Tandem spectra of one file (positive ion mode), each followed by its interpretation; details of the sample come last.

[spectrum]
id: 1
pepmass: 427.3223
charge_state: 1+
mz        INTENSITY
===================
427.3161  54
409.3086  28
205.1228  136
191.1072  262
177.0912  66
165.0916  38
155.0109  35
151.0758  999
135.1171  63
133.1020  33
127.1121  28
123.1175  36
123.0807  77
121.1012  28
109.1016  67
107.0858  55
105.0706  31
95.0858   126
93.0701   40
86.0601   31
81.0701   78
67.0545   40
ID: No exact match. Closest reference: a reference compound, CC(C)=CCCC(C)=CCCC(C)=CCC=C(C)CCc1cc(O)cc(O)c1O ([M+H]+ 399.2894), shifted by +28.0313 (+C2H4). That gives C28H42O3 ([M+H]+). The scaffold is a hypothesis. Retention time: 7.7 min.
Fragment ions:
- 81.0701 = C6H9+
- 93.0701 = C7H9+
- 95.0858 = C7H11+
- 105.0706 = C8H9+
- 107.0858 = C8H11+
- 109.1016 = C8H13+
- 121.1012 = C9H13+
- 123.1175 = C9H15+
- 133.1020 = C10H13+
- 135.1171 = C10H15+
- 151.0758 = C9H11O2+
- 165.0916 = C10H13O2+
- 177.0912 = C11H13O2+
- 191.1072 = C12H15O2+
- 205.1228 = C13H17O2+

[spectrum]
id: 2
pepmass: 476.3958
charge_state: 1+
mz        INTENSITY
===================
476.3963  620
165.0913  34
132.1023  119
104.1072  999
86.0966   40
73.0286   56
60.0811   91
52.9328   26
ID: Precursor ion composition C26H54NO6+; no structure assigned. Retention time: 7.2 min.
Fragment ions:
- 73.0286 = C3H5O2+
- 476.3963 = C26H54NO6+ (precursor)

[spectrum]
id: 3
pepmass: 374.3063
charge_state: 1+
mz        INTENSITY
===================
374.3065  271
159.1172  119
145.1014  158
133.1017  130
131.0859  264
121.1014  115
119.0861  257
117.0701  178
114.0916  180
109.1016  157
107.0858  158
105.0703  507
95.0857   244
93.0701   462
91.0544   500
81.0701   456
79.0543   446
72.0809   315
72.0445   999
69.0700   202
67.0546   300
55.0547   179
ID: Best ion formula, uncertain: C24H40NO2+. (p = 0.74). Retention time: 7.4 min.
Fragment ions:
- 55.0547 = C4H7+
- 67.0546 = C5H7+
- 69.0700 = C5H9+
- 72.0445 = C3H6NO+
- 72.0809 = C4H10N+
- 79.0543 = C6H7+
- 81.0701 = C6H9+
- 91.0544 = C7H7+
- 93.0701 = C7H9+
- 95.0857 = C7H11+
- 105.0703 = C8H9+
- 107.0858 = C8H11+
- 109.1016 = C8H13+
- 114.0916 = C6H12NO+
- 117.0701 = C9H9+
- 119.0861 = C9H11+
- 121.1014 = C9H13+
- 131.0859 = C10H11+
- 133.1017 = C10H13+
- 145.1014 = C11H13+
- 159.1172 = C12H15+
- 374.3065 = C24H40NO2+ (precursor)

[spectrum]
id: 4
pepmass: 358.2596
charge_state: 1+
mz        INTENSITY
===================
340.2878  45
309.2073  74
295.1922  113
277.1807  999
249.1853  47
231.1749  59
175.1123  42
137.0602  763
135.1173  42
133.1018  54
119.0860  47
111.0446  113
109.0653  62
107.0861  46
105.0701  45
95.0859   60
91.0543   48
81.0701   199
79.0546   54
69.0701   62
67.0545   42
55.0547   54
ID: Likely formula C19H32O5 ([M+NH4]+, ion C19H36NO5+). (p = 0.97). Retention time: 7.5 min.
Chance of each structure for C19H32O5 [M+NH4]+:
- COC(=O)CCCCCCCCCCC1(OC)OC(=O)C(C)=C1C, p=0.26
- something else, p=0.74
Fragment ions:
- 55.0547 = C4H7+
- 67.0545 = C5H7+
- 69.0701 = C5H9+
- 79.0546 = C6H7+
- 81.0701 = C6H9+
- 91.0543 = C7H7+
- 95.0859 = C7H11+
- 105.0701 = C8H9+
- 107.0861 = C8H11+
- 109.0653 = C7H9O+
- 111.0446 = C6H7O2+
- 119.0860 = C9H11+
- 133.1018 = C10H13+
- 135.1173 = C10H15+
- 137.0602 = C8H9O2+
- 175.1123 = C12H15O+
- 231.1749 = C16H23O+
- 249.1853 = C16H25O2+
- 277.1807 = C17H25O3+ (loss of C2H11NO2)
- 295.1922 = C17H27O4+ (loss of C2H9NO)
- 309.2073 = C18H29O4+ (loss of CH7NO)

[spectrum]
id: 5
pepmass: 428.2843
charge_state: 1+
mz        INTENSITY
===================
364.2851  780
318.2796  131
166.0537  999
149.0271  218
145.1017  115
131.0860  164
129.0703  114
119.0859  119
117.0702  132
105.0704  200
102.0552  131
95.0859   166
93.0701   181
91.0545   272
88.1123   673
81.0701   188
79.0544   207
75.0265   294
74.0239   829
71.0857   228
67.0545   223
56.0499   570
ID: Best ion formula, uncertain: C23H42NO4S+. (p = 0.69). Retention time: 7.5 min.
Fragment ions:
- 56.0499 = C3H6N+
- 67.0545 = C5H7+
- 71.0857 = C5H11+
- 74.0239 = C2H4NO2+
- 79.0544 = C6H7+
- 81.0701 = C6H9+
- 88.1123 = C5H14N+
- 91.0545 = C7H7+
- 93.0701 = C7H9+
- 95.0859 = C7H11+
- 102.0552 = C4H8NO2+
- 105.0704 = C8H9+
- 117.0702 = C9H9+
- 119.0859 = C9H11+
- 129.0703 = C10H9+
- 131.0860 = C10H11+
- 145.1017 = C11H13+
- 149.0271 = C5H9O3S+
- 166.0537 = C5H12NO3S+
- 318.2796 = C21H36NO+
- 364.2851 = C22H38NO3+ (loss of CH4OS)

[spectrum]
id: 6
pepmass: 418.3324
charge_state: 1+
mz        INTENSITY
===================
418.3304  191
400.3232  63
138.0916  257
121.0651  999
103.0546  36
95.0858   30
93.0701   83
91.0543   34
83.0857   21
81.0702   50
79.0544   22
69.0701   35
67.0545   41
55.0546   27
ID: Likely formula C26H43NO3 ([M+H]+, ion C26H44NO3+). Likely class: Phenols. (p = 0.81). Retention time: 7.1 min.
Fragment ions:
- 67.0545 = C5H7+
- 81.0702 = C6H9+
- 93.0701 = C7H9+
- 121.0651 = C8H9O+
- 138.0916 = C8H12NO+
- 400.3232 = C26H42NO2+ (loss of H2O)
- 418.3304 = C26H44NO3+ (precursor)

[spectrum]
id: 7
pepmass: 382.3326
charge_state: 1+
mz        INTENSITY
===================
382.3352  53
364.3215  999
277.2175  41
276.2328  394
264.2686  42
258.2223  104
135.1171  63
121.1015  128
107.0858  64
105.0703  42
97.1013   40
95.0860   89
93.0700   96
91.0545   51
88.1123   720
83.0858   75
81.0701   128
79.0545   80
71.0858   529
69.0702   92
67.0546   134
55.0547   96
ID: Likely formula C23H43NO3 ([M+H]+, ion C23H44NO3+). (p = 0.84). Retention time: 7.6 min.
Fragment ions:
- 55.0547 = C4H7+
- 67.0546 = C5H7+
- 69.0702 = C5H9+
- 71.0858 = C5H11+
- 79.0545 = C6H7+
- 81.0701 = C6H9+
- 83.0858 = C6H11+
- 88.1123 = C5H14N+
- 91.0545 = C7H7+
- 93.0700 = C7H9+
- 95.0860 = C7H11+
- 97.1013 = C7H13+
- 105.0703 = C8H9+
- 107.0858 = C8H11+
- 121.1015 = C9H13+
- 135.1171 = C10H15+
- 264.2686 = C18H34N+
- 364.3215 = C23H42NO2+ (loss of H2O)
- 382.3352 = C23H44NO3+ (precursor)

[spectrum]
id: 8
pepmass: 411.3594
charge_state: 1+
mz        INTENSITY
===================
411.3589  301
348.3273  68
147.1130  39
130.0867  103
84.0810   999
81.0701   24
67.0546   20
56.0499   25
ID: Likely formula C24H46N2O3 ([M+H]+, ion C24H47N2O3+). Likely class: Carboxylic acids and derivatives. (p = 0.97). Retention time: 7.1 min.
Fragment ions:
- 84.0810 = C5H10N+
- 130.0867 = C6H12NO2+
- 348.3273 = C23H42NO+ (loss of CH5NO2)
- 411.3589 = C24H47N2O3+ (precursor)

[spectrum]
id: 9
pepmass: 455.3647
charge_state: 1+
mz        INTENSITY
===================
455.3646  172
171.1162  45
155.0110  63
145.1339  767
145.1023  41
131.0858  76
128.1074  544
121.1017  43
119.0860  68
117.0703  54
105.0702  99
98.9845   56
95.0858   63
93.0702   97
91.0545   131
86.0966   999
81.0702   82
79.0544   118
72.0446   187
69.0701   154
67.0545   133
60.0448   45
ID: Level 3: related to *NCCCCC with * = one 22:6 acyl chain, with +C2H3NO (+57.0215 Da). That gives C29H46N2O2 ([M+H]+). Treat the relationship as a lead only. Retention time: 7.9 min.
Fragment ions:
- 67.0545 = C5H7+
- 69.0701 = C5H9+
- 79.0544 = C6H7+
- 81.0702 = C6H9+
- 86.0966 = C5H12N+
- 91.0545 = C7H7+
- 93.0702 = C7H9+
- 95.0858 = C7H11+
- 105.0702 = C8H9+
- 117.0703 = C9H9+
- 119.0860 = C9H11+
- 121.1017 = C9H13+
- 128.1074 = C7H14NO+
- 131.0858 = C10H11+
- 145.1023 = C11H13+
- 145.1339 = C7H17N2O+
- 455.3646 = C29H47N2O2+ (precursor)

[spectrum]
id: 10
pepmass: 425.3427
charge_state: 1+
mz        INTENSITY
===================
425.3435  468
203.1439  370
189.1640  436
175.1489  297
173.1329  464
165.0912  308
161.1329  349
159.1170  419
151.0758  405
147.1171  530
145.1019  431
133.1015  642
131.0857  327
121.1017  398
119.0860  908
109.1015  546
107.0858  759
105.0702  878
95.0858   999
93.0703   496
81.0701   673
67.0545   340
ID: Level 4: C29H45O2+. Retention time: 7.8 min.
Fragment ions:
- 67.0545 = C5H7+
- 81.0701 = C6H9+
- 93.0703 = C7H9+
- 95.0858 = C7H11+
- 105.0702 = C8H9+
- 107.0858 = C8H11+
- 109.1015 = C8H13+
- 119.0860 = C9H11+
- 121.1017 = C9H13+
- 131.0857 = C10H11+
- 133.1015 = C10H13+
- 145.1019 = C11H13+
- 147.1171 = C11H15+
- 151.0758 = C9H11O2+
- 159.1170 = C12H15+
- 161.1329 = C12H17+
- 165.0912 = C10H13O2+
- 173.1329 = C13H17+
- 175.1489 = C13H19+
- 189.1640 = C14H21+
- 203.1439 = C14H19O+
- 425.3435 = C29H45O2+ (precursor)

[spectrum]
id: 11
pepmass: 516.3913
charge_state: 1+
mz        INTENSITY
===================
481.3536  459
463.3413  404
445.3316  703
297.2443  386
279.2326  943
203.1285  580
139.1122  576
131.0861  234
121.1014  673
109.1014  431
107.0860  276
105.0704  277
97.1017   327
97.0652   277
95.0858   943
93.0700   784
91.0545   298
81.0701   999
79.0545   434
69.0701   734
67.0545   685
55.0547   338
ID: Likely formula C28H50O7 ([M+NH4]+, ion C28H54NO7+). (p = 0.98). Retention time: 7.5 min.
Fragment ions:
- 55.0547 = C4H7+
- 67.0545 = C5H7+
- 69.0701 = C5H9+
- 79.0545 = C6H7+
- 81.0701 = C6H9+
- 91.0545 = C7H7+
- 93.0700 = C7H9+
- 95.0858 = C7H11+
- 97.0652 = C6H9O+
- 97.1017 = C7H13+
- 105.0704 = C8H9+
- 107.0860 = C8H11+
- 109.1014 = C8H13+
- 121.1014 = C9H13+
- 131.0861 = C10H11+
- 139.1122 = C9H15O+
- 203.1285 = C10H19O4+
- 279.2326 = C18H31O2+
- 297.2443 = C18H33O3+
- 445.3316 = C28H45O4+ (loss of H9NO3)
- 463.3413 = C28H47O5+ (loss of 2 H2O + NH3)
- 481.3536 = C28H49O6+ (loss of H2O + NH3)

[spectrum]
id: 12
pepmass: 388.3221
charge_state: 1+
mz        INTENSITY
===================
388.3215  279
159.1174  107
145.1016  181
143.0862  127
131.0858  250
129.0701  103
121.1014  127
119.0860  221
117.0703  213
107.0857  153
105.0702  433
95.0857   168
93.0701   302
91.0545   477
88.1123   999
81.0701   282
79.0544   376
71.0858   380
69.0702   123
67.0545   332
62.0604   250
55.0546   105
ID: Best ion formula, uncertain: C25H42NO2+. (p = 0.78). Retention time: 7.4 min.
Fragment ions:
- 55.0546 = C4H7+
- 62.0604 = C2H8NO+
- 67.0545 = C5H7+
- 69.0702 = C5H9+
- 71.0858 = C5H11+
- 79.0544 = C6H7+
- 81.0701 = C6H9+
- 88.1123 = C5H14N+
- 91.0545 = C7H7+
- 93.0701 = C7H9+
- 95.0857 = C7H11+
- 105.0702 = C8H9+
- 107.0857 = C8H11+
- 117.0703 = C9H9+
- 119.0860 = C9H11+
- 121.1014 = C9H13+
- 129.0701 = C10H9+
- 131.0858 = C10H11+
- 143.0862 = C11H11+
- 145.1016 = C11H13+
- 159.1174 = C12H15+
- 388.3215 = C25H42NO2+ (precursor)

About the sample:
Sample origin: Mus musculus
Mass spectrometer: Q Exactive
Sample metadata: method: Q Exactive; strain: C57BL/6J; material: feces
Dataset: Hyperglycemic Gut Antibiotic Resilience
Accession: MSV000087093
